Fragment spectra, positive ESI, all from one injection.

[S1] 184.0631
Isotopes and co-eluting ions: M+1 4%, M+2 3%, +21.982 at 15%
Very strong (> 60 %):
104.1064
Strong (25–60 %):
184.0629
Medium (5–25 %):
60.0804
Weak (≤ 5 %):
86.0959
Ion formula C5H14NO4S+; adduct and structure open. Class: Organic sulfuric acids and derivatives. tR 298 s. Energy setting: 35.
Annotated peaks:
184.0629 C5H14NO4S+ (precursor)
104.1064 C5H14NO+ (SO3 lost)
86.0959 C5H12N+ (H2O4S lost)
60.0804 C3H10N+ (C2H4O4S lost)

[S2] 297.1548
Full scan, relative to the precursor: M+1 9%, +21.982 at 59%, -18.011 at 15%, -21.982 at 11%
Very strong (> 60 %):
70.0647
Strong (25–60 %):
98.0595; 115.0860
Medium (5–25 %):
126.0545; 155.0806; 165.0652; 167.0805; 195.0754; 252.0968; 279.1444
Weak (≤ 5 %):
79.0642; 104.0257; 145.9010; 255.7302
Likely formula C13H20N4O4 ([M+H]+, ion C13H21N4O4+). tR 300 s. Energy setting: 35.
Annotated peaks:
279.1444 C13H19N4O3+ (H2O lost)
252.0968 C11H14N3O4+ (C2H7N lost)
195.0754 C9H11N2O3+ (C4H10N2O lost)
167.0805 C8H11N2O2+ (C5H10N2O2 lost)
165.0652 C8H9N2O2+ (C5H12N2O2 lost)
155.0806 C7H11N2O2+ (C6H10N2O2 lost)
126.0545 C6H8NO2+ (C7H13N3O2 lost)
115.0860 C5H11N2O+ (C8H10N2O3 lost)
98.0595 C5H8NO+ (C8H13N3O3 lost)
70.0647 C4H8N+
Candidates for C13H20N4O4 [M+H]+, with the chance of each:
NC(=O)C1CCCN1C(=O)CNC(=O)C1CCCN1C=O (in silico) (0.13)
CC(NC(=O)C1CCC(=O)N1)C(=O)N1CCCC1C(N)=O (0.04)
none of these (0.83)

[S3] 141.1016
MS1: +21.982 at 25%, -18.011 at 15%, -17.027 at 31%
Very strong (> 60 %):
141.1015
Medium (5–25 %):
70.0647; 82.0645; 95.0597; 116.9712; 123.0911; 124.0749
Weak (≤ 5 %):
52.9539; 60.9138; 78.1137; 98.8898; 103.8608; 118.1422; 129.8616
Ion formula C7H13N2O+; adduct and structure open. tR 302 s. Energy setting: 35.
Annotated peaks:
141.1015 C7H13N2O+ (precursor)
124.0749 C7H10NO+ (NH3 lost)
123.0911 C7H11N2+ (H2O lost)
95.0597 C5H7N2+ (C2H6O lost)
82.0645 C5H8N+ (C2H5NO lost)
70.0647 C4H8N+ (C3H5NO lost)

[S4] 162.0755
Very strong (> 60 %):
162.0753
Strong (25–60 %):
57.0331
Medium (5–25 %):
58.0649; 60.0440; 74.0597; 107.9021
Ion formula C6H12NO4+; adduct and structure open. tR 306 s. Energy setting: 35.
Annotated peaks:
162.0753 C6H12NO4+ (precursor)
74.0597 C3H8NO+ (C3H4O3 lost)
60.0440 C2H6NO+ (C4H6O3 lost)
58.0649 C3H8N+ (C3H4O4 lost)
57.0331 C3H5O+ (C3H7NO3 lost)

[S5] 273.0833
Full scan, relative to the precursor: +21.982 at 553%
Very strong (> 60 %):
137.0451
Ion formula C10H9N8O2+; adduct and structure open. Class: Imidazopyrimidines. tR 307 s. Energy setting: 35.
Annotated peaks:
137.0451 C5H5N4O+ (C5H4N4O lost)

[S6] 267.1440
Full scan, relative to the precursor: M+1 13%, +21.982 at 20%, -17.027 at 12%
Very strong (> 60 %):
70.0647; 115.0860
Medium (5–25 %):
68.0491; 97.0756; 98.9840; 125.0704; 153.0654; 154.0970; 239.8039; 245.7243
Likely formula C12H18N4O3 ([M+H]+, ion C12H19N4O3+). Class: Carboxylic acids and derivatives. tR 309 s. Energy setting: 35.
Annotated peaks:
154.0970 C7H12N3O+ (C5H7NO2 lost)
153.0654 C7H9N2O2+ (C5H10N2O lost)
125.0704 C6H9N2O+ (C6H10N2O2 lost)
115.0860 C5H11N2O+ (C7H8N2O2 lost)
97.0756 C5H9N2+ (C7H10N2O3 lost)
70.0647 C4H8N+ (C8H11N3O3 lost)
68.0491 C4H6N+ (C8H13N3O3 lost)

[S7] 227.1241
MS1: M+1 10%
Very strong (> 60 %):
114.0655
Ion formula C8H15N6O2+; adduct and structure open. tR 309 s. Energy setting: 35.
Annotated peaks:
114.0655 C4H8N3O+ (C4H7N3O lost)

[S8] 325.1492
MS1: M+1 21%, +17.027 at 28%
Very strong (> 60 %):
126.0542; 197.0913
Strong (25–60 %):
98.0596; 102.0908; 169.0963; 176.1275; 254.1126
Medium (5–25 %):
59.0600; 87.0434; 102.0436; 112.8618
Ion formula C14H21N4O5+; adduct and structure open. tR 310 s. Energy setting: 35.
Annotated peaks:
254.1126 C11H16N3O4+ (C3H5NO lost)
197.0913 C9H13N2O3+ (C5H8N2O2 lost)
176.1275 C8H18NO3+ (C6H3N3O2 lost)
169.0963 C8H13N2O2+ (C6H8N2O3 lost)
126.0542 C6H8NO2+ (C8H13N3O3 lost)
102.0908 C5H12NO+
98.0596 C5H8NO+
87.0434 C4H7O2+
59.0600 C2H7N2+

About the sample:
Organism or sample type: Homo sapiens
Mass spectrometer: Obitrap ID-X Tribrid
Study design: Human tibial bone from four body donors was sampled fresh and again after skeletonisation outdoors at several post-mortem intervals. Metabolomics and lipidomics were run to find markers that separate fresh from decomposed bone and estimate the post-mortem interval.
Time: 2-10 days (fresh, pre-placement)
Material: tibial bone
Clinical group: deceased body donor
Decomposition stage: Fresh
Method: HILIC, positive ESI, metabolomics
Study: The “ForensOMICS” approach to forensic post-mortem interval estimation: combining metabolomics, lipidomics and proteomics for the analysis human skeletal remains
